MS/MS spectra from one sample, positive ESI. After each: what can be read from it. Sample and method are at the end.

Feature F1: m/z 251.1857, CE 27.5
59.0501=100 = C3H7O+
89.0605=10 = C4H9O2+
95.0498=8 = C6H7O+
98.9848=87
101.0967=31 = C6H13O+
117.0915=23 = C6H13O2+
149.0237=7
153.0702=11
159.0421=25
233.0369=7
Annotation: Likely formula C12H26O5 ([M+H]+, ion C12H27O5+). Class: Organooxygen compounds. Retention 8.6 min.
Chance of each structure for C12H26O5 [M+H]+: Tetrapropylene glycol, CC(O)COC(C)COC(C)COC(C)CO (0.31); 1-[2-[2-(2-hydroxypropoxy)propoxy]propoxy]propan-2-ol, CC(O)COCC(C)OCC(C)OCC(C)O (0.06); 3-[3-[3-(3-hydroxypropoxy)propoxy]propoxy]propan-1-ol, OCCCOCCCOCCCOCCCO (0.05); CC(O)COC(C)COCC(C)OCC(C)O (0.03); not listed (0.55)

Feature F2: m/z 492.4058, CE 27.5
57.0708=25 = C4H9+
66.0107=100 = C4H2O+•
71.0863=24 = C5H11+
85.1019=44 = C6H13+
90.9771=15
97.0074=33
102.1283=91
149.0237=41 = C8H5O3+
220.9346=12
288.9217=29
Annotation: Composition C30H54NO4+; not identified further. Class: Benzene and substituted derivatives. Retention 8.6 min.

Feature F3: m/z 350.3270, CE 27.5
57.0707=15 = C4H9+
66.0190=21
66.0209=48
71.0863=15 = C5H11+
85.1019=13 = C6H13+
89.0603=67
97.0087=11
133.0863=14
151.0967=100 = C6H15O4+
164.9209=54
Annotation: Likely formula C19H40O4 ([M+NH4]+, ion C19H44NO4+). Retention 8.6 min.
Chance of each structure for C19H40O4 [M+NH4]+: 2-[2-(2-tridecoxyethoxy)ethoxy]ethanol, CCCCCCCCCCCCCOCCOCCOCCO (0.49); 2-[2-(2-tridecan-2-yloxyethoxy)ethoxy]ethanol, CCCCCCCCCCCC(C)OCCOCCOCCO (0.05); not listed (0.46)

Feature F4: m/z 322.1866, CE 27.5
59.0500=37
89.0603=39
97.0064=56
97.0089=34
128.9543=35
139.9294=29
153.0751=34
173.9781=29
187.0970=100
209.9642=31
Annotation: No confident match or formula. Retention 8.7 min.

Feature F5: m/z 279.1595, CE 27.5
57.0708=18 = C4H9+
149.0237=100 = C8H5O3+
167.0343=5 = C8H7O4+
191.0707=13 = C11H11O3+ (C5H12O lost)
209.0813=19 = C11H13O4+ (C5H10 lost)
Annotation: Likely formula C16H22O4 ([M+H]+, ion C16H23O4+). Class: Benzene and substituted derivatives. Retention 8.7 min.
Chance of each structure for C16H22O4 [M+H]+: 2-O-pentan-2-yl 1-O-propyl benzene-1,2-dicarboxylate, CCCOC(=O)c1ccccc1C(=O)OC(C)CCC (0.06); Dibutyl phthalate, CCCCOC(=O)c1ccccc1C(=O)OCCCC (0.04); Diisobutyl phthalate, CC(C)COC(=O)c1ccccc1C(=O)OCC(C)C (0.03); not listed (0.87)

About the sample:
Mass spectrometer: Thermo Q Exactive Orbitrap
Study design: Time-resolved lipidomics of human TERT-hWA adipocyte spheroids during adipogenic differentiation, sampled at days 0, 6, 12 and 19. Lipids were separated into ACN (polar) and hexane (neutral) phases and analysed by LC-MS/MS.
Run type: blank
Method: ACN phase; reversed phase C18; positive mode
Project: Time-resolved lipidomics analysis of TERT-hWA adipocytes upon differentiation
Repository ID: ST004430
